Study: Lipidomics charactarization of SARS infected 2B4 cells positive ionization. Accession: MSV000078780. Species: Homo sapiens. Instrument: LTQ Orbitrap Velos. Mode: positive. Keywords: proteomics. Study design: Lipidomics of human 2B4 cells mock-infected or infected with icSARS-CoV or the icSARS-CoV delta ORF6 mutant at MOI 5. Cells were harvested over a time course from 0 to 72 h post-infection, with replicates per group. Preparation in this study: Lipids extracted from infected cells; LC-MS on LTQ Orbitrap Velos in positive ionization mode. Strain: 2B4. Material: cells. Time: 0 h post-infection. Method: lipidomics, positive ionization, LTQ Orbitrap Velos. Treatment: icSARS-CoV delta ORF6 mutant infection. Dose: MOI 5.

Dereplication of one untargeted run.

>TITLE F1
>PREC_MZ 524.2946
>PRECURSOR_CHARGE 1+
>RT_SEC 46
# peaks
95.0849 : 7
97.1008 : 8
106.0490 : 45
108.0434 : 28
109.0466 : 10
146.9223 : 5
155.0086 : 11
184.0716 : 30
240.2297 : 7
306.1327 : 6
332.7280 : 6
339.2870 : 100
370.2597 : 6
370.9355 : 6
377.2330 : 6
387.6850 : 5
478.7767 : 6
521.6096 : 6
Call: Lipid LPS 18:1 (C24H46NO9P, [M+H]+); chains and positions are not fixed. (p = 0.93).
Peak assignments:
- 339.2870 C21H39O3+
- 240.2297 C15H30NO+
- 184.0716 C5H15NO4P+
- 155.0086 C3H8O5P+
- 108.0434 C6H6NO+
- 106.0490 C3H8NO3+
- 97.1008 C7H13+
- 95.0849 C7H11+

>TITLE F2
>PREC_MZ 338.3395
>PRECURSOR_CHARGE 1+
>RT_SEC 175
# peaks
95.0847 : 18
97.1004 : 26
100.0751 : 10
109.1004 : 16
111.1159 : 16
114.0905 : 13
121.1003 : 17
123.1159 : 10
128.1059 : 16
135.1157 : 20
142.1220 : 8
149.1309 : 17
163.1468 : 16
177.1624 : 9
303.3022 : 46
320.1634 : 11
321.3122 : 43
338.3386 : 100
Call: C22H44NO+; most likely C22H43NO as [M+H]+. No structure assigned. Likely class: Fatty Acyls. (p = 0.96).
Peak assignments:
- 338.3386 precursor
- 321.3122 C22H41O+
- 303.3022 C22H39+
- 177.1624 C13H21+
- 163.1468 C12H19+
- 149.1309 C11H17+
- 142.1220 C8H16NO+
- 135.1157 C10H15+
- 128.1059 C7H14NO+
- 123.1159 C9H15+
- 121.1003 C9H13+
- 114.0905 C6H12NO+
- 111.1159 C8H15+
- 109.1004 C8H13+
- 100.0751 C5H10NO+
- 97.1004 C7H13+
- 95.0847 C7H11+

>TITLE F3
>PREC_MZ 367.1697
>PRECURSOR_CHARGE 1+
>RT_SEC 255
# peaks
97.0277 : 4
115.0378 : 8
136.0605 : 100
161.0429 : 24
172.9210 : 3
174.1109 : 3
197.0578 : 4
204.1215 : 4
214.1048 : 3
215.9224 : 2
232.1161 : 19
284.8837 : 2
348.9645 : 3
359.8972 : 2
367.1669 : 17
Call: C15H23N6O5+; most likely C15H22N6O5 as [M+H]+. No structure assigned. Likely class: Purine nucleosides. (p = 0.98).
Peak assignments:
- 367.1669 precursor
- 232.1161 C10H18NO5+
- 161.0429 C6H9O5+
- 136.0605 C5H6N5+
- 115.0378 C5H7O3+
Chance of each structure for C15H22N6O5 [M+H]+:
- CC(C)C(N)C(=O)OC1C(CO)OC(n2cnc3c(N)ncnc32)C1O (in silico) (0.07)
- CC(C)C(N)C(=O)OC1C(O)C(CO)OC1n1cnc2c(N)ncnc21 (in silico) (0.06)
- not listed (0.87)

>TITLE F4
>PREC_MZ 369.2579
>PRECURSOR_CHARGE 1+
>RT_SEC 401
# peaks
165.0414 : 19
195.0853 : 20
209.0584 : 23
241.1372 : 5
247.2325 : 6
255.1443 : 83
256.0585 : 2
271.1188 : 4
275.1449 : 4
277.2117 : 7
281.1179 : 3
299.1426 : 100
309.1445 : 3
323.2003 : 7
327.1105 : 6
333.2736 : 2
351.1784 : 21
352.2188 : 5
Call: No confident match or formula.

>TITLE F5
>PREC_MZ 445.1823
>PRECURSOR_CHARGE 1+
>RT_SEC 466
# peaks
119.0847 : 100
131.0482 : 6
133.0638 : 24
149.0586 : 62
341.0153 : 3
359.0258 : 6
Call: Ion formula C24H29O8+; adduct and structure open. (p = 0.99).
Peak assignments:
- 149.0586 C9H9O2+
- 133.0638 C9H9O+
- 131.0482 C9H7O+
- 119.0847 C9H11+

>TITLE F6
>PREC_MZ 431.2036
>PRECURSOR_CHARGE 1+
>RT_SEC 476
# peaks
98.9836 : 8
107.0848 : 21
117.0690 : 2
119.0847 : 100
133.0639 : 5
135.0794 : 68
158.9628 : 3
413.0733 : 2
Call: Ion formula C24H31O7+; adduct and structure open. (p = 0.98).
Peak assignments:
- 135.0794 C9H11O+
- 133.0639 C9H9O+
- 119.0847 C9H11+
- 107.0848 C8H11+

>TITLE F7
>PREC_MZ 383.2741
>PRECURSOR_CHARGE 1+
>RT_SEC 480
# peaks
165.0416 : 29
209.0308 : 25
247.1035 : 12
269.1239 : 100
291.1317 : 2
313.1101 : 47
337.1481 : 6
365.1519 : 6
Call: No confident match or formula.

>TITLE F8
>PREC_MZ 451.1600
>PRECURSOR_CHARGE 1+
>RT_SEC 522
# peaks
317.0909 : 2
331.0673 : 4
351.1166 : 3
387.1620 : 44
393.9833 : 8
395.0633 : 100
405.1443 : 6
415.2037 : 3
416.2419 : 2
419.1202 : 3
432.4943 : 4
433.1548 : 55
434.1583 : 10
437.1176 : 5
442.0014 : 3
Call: Unassigned.
